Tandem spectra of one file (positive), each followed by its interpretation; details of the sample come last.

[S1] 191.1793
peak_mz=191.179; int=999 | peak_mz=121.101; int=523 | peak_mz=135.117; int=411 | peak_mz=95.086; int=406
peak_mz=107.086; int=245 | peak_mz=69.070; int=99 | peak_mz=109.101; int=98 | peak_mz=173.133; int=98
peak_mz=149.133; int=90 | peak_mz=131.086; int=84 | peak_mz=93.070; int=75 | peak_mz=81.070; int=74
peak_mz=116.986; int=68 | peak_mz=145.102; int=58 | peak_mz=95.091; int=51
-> The ion is C14H23+. Confidence 1.00. Retention time: 4.9 min.
Peak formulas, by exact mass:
- 69.070: C5H9+
- 81.070: C6H9+
- 93.070: C7H9+ loss of C7H14
- 95.086: C7H11+ loss of C7H12
- 107.086: C8H11+ loss of C6H12
- 109.101: C8H13+ loss of C6H10
- 121.101: C9H13+ loss of C5H10
- 135.117: C10H15+ loss of C4H8
- 149.133: C11H17+ loss of C3H6
- 191.179: precursor

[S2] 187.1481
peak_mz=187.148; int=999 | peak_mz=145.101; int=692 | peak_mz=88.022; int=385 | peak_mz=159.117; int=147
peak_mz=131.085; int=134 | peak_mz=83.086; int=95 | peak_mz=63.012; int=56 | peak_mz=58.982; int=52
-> The ion is C14H19+. Confidence 1.00. Retention time: 4.9 min.
Peak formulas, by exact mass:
- 83.086: C6H11+
- 131.085: C10H11+ loss of C4H8
- 145.101: C11H13+ loss of C3H6
- 159.117: C12H15+ loss of C2H4
- 187.148: precursor

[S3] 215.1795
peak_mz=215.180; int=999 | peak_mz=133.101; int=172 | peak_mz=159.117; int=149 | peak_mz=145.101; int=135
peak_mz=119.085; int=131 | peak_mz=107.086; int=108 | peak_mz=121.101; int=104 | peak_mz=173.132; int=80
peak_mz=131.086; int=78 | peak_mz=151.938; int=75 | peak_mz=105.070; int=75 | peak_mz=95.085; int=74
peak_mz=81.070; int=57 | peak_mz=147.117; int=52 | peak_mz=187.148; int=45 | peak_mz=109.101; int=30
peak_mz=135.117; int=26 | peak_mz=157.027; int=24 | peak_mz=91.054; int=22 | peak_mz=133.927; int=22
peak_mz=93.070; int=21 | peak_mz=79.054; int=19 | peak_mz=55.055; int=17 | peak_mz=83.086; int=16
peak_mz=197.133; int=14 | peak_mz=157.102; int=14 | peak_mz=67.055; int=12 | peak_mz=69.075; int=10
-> The ion is C16H23+. Confidence 1.00. Retention time: 5.1 min.
Peak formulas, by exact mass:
- 55.055: C4H7+
- 67.055: C5H7+
- 79.054: C6H7+
- 81.070: C6H9+
- 83.086: C6H11+
- 91.054: C7H7+
- 93.070: C7H9+
- 95.085: C7H11+
- 105.070: C8H9+
- 107.086: C8H11+
- 109.101: C8H13+
- 119.085: C9H11+ loss of C7H12
- 121.101: C9H13+ loss of C7H10
- 131.086: C10H11+ loss of C6H12
- 133.101: C10H13+ loss of C6H10
- 135.117: C10H15+ loss of C6H8
- 145.101: C11H13+ loss of C5H10
- 147.117: C11H15+ loss of C5H8
- 159.117: C12H15+ loss of C4H8
- 173.132: C13H17+ loss of C3H6
- 187.148: C14H19+ loss of C2H4
- 215.180: precursor

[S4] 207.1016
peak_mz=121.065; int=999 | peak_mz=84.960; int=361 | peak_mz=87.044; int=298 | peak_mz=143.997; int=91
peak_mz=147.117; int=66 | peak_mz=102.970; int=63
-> The ion is C12H15O3+. Confidence 0.99. Retention time: 5.0 min.
Peak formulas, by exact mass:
- 87.044: C4H7O2+
- 121.065: C8H9O+ loss of C4H6O2

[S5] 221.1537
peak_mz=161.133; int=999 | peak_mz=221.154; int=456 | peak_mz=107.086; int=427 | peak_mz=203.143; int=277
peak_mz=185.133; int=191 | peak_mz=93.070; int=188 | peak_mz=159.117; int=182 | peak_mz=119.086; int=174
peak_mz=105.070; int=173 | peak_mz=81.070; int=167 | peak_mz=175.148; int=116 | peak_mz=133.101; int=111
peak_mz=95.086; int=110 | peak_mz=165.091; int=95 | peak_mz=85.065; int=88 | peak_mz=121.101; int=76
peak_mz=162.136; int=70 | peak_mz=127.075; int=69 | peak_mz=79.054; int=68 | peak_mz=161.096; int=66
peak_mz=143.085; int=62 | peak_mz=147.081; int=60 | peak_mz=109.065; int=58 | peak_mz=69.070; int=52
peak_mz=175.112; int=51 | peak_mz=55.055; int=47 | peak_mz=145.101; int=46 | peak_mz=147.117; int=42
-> Likely formula C14H20O2 ([M+H]+, ion C14H21O2+). Confidence 0.86. Retention time: 5.1 min.
Peak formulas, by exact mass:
- 55.055: C4H7+
- 69.070: C5H9+
- 79.054: C6H7+
- 81.070: C6H9+
- 85.065: C5H9O+
- 93.070: C7H9+
- 95.086: C7H11+
- 105.070: C8H9+
- 107.086: C8H11+
- 109.065: C7H9O+
- 119.086: C9H11+
- 121.101: C9H13+
- 127.075: C7H11O2+ loss of C7H10
- 133.101: C10H13+ loss of C4H8O2
- 143.085: C11H11+ loss of C3H10O2
- 145.101: C11H13+ loss of C3H8O2
- 147.081: C10H11O+ loss of C4H10O
- 147.117: C11H15+ loss of C3H6O2
- 159.117: C12H15+ loss of C2H6O2
- 161.096: C11H13O+ loss of C3H8O
- 161.133: C12H17+ loss of C2H4O2
- 165.091: C10H13O2+ loss of C4H8
- 175.112: C12H15O+ loss of C2H6O
- 175.148: C13H19+ loss of CH2O2
- 185.133: C14H17+ loss of 2 H2O
- 203.143: C14H19O+ loss of H2O
- 221.154: precursor

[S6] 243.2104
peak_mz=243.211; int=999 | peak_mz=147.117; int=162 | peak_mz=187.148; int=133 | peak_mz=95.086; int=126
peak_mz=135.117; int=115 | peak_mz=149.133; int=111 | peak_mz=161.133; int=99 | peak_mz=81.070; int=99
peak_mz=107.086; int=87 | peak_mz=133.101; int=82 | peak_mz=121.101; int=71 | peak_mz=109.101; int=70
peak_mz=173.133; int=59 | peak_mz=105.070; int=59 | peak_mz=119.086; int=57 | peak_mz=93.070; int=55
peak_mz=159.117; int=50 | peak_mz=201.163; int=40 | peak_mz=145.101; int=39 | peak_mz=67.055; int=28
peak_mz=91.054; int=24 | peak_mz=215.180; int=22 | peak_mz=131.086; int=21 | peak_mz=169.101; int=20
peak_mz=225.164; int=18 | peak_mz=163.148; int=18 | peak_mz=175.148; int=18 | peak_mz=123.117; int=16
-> The ion is C18H27+. Confidence 1.00. Retention time: 5.1 min.
Peak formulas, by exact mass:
- 67.055: C5H7+
- 81.070: C6H9+
- 91.054: C7H7+
- 93.070: C7H9+
- 95.086: C7H11+
- 105.070: C8H9+
- 107.086: C8H11+
- 109.101: C8H13+
- 119.086: C9H11+
- 121.101: C9H13+
- 123.117: C9H15+
- 131.086: C10H11+
- 133.101: C10H13+
- 135.117: C10H15+
- 145.101: C11H13+ loss of C7H14
- 147.117: C11H15+ loss of C7H12
- 149.133: C11H17+ loss of C7H10
- 159.117: C12H15+ loss of C6H12
- 161.133: C12H17+ loss of C6H10
- 163.148: C12H19+ loss of C6H8
- 173.133: C13H17+ loss of C5H10
- 175.148: C13H19+ loss of C5H8
- 187.148: C14H19+ loss of C4H8
- 201.163: C15H21+ loss of C3H6
- 215.180: C16H23+ loss of C2H4
- 243.211: precursor

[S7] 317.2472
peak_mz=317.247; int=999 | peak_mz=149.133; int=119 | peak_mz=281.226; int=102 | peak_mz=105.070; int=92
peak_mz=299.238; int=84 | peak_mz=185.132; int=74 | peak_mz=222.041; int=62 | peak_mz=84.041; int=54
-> The ion is C21H33O2+. Confidence 0.99. Retention time: 5.0 min.
Peak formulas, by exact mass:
- 105.070: C8H9+
- 149.133: C11H17+
- 185.132: C14H17+
- 281.226: C21H29+ loss of 2 H2O
- 299.238: C21H31O+ loss of H2O
- 317.247: precursor
Structure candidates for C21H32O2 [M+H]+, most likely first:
- C=CC12CCC(O)CC1=CCC1C2CCC2(C)C1CCC2(C)O (16%)
- pregnenolone, CC(=O)C1CCC2C3CC=C4CC(O)CCC4(C)C3CCC12C (7%)
- something else (77%)

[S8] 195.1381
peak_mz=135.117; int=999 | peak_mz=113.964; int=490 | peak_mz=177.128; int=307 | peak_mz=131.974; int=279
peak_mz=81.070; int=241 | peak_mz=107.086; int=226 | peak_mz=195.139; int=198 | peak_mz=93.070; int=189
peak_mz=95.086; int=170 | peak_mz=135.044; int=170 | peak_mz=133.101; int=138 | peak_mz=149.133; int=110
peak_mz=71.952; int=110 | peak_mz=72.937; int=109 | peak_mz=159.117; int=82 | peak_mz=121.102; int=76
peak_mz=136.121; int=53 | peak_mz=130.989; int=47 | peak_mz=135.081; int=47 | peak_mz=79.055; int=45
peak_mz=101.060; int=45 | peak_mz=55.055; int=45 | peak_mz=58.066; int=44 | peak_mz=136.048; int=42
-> Likely formula C12H18O2 ([M+H]+, ion C12H19O2+). Likely class: Lactones. Confidence 0.96. Retention time: 5.1 min.
Peak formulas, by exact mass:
- 55.055: C4H7+
- 79.055: C6H7+
- 81.070: C6H9+
- 93.070: C7H9+
- 95.086: C7H11+
- 101.060: C5H9O2+ loss of C7H10
- 107.086: C8H11+ loss of C4H8O2
- 121.102: C9H13+ loss of C3H6O2
- 133.101: C10H13+ loss of C2H6O2
- 135.081: C9H11O+ loss of C3H8O
- 135.117: C10H15+ loss of C2H4O2
- 149.133: C11H17+ loss of CH2O2
- 159.117: C12H15+ loss of 2 H2O
- 177.128: C12H17O+ loss of H2O
- 195.139: precursor

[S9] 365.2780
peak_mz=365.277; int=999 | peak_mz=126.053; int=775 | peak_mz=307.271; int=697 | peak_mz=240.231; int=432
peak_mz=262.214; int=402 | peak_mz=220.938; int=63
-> Lauramidopropyl betaine, CCCCCCCCCCCC(=O)NCCC[N+](C)(C)CC(=O)[O-] or a close isomer (C19H38N2O3, [M+Na]+). Likely class: Carboxylic acids and derivatives. Confidence 0.94. Retention time: 4.9 min.
Peak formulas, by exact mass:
- 126.053: C4H9NNaO2+
- 240.231: C15H30NO+
- 262.214: C15H29NNaO+
- 307.271: C17H36N2NaO+ loss of C2H2O2
- 365.277: precursor
Structure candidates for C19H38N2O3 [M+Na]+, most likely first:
- Lauramidopropyl betaine, CCCCCCCCCCCC(=O)NCCC[N+](C)(C)CC(=O)[O-] (94%)
- something else (6%)

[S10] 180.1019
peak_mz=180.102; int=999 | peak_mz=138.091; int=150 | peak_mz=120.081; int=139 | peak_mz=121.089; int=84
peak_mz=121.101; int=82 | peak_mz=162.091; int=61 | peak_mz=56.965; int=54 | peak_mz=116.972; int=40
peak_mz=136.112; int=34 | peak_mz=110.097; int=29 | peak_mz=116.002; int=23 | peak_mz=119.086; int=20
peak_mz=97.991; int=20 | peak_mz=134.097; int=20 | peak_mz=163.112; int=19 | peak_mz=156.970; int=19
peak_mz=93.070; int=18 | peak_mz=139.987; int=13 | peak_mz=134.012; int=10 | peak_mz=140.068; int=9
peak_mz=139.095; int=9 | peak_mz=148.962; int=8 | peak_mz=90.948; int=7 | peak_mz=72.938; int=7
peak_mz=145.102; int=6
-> The ion is C10H14NO2+. Confidence 0.99. Retention time: 5.1 min.
Peak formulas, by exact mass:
- 93.070: C7H9+ loss of C3H5NO2
- 110.097: C7H12N+ loss of C3H2O2
- 119.086: C9H11+ loss of CH3NO2
- 120.081: C8H10N+ loss of C2H4O2
- 121.089: C8H11N+•
- 121.101: C9H13+ loss of CHNO2
- 134.097: C9H12N+ loss of CH2O2
- 136.112: C9H14N+ loss of CO2
- 138.091: C8H12NO+ loss of C2H2O
- 162.091: C10H12NO+ loss of H2O
- 180.102: precursor

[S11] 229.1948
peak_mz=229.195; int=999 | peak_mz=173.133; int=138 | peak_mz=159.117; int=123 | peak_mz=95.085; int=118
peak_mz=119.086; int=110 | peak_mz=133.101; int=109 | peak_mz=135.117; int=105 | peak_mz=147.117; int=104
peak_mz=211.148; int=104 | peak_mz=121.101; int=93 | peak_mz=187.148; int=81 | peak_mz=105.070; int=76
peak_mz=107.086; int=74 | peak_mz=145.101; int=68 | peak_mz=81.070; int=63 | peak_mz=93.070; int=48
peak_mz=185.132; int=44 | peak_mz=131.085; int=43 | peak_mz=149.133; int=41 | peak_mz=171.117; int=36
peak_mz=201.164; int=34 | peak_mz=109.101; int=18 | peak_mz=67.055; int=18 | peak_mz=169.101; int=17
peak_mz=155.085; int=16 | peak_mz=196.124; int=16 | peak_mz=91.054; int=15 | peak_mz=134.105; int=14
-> The ion is C17H25+. Confidence 0.99. Retention time: 5.1 min.
Peak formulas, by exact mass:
- 67.055: C5H7+
- 81.070: C6H9+
- 91.054: C7H7+
- 93.070: C7H9+
- 95.085: C7H11+
- 105.070: C8H9+
- 107.086: C8H11+
- 109.101: C8H13+
- 119.086: C9H11+
- 121.101: C9H13+
- 131.085: C10H11+ loss of C7H14
- 133.101: C10H13+ loss of C7H12
- 135.117: C10H15+ loss of C7H10
- 145.101: C11H13+ loss of C6H12
- 147.117: C11H15+ loss of C6H10
- 149.133: C11H17+ loss of C6H8
- 159.117: C12H15+ loss of C5H10
- 171.117: C13H15+ loss of C4H10
- 173.133: C13H17+ loss of C4H8
- 185.132: C14H17+ loss of C3H8
- 187.148: C14H19+ loss of C3H6
- 201.164: C15H21+ loss of C2H4
- 229.195: precursor

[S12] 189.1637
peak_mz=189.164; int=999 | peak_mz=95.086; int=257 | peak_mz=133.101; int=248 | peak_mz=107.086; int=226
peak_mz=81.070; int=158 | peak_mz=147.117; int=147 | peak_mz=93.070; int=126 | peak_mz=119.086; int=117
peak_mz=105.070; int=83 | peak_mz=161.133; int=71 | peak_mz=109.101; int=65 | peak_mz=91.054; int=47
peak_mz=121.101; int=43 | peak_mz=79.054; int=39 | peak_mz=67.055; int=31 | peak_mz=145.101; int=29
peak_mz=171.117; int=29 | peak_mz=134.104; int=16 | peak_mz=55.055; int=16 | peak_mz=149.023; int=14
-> The ion is C14H21+. Confidence 1.00. Retention time: 5.1 min.
Peak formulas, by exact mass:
- 55.055: C4H7+
- 67.055: C5H7+
- 79.054: C6H7+
- 81.070: C6H9+
- 91.054: C7H7+ loss of C7H14
- 93.070: C7H9+ loss of C7H12
- 95.086: C7H11+ loss of C7H10
- 105.070: C8H9+ loss of C6H12
- 107.086: C8H11+ loss of C6H10
- 109.101: C8H13+ loss of C6H8
- 119.086: C9H11+ loss of C5H10
- 121.101: C9H13+ loss of C5H8
- 133.101: C10H13+ loss of C4H8
- 145.101: C11H13+ loss of C3H8
- 147.117: C11H15+ loss of C3H6
- 161.133: C12H17+ loss of C2H4
- 189.164: precursor

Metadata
Species: Rattus norvegicus
Acquired on: Q Exactive
Sample metadata: setting: site MI; material: cecum; extract: 50% MeOH; method: C18 reverse phase, positive mode, Q Exactive
Project: CMI - SEED - Cecum Metabolomics
MassIVE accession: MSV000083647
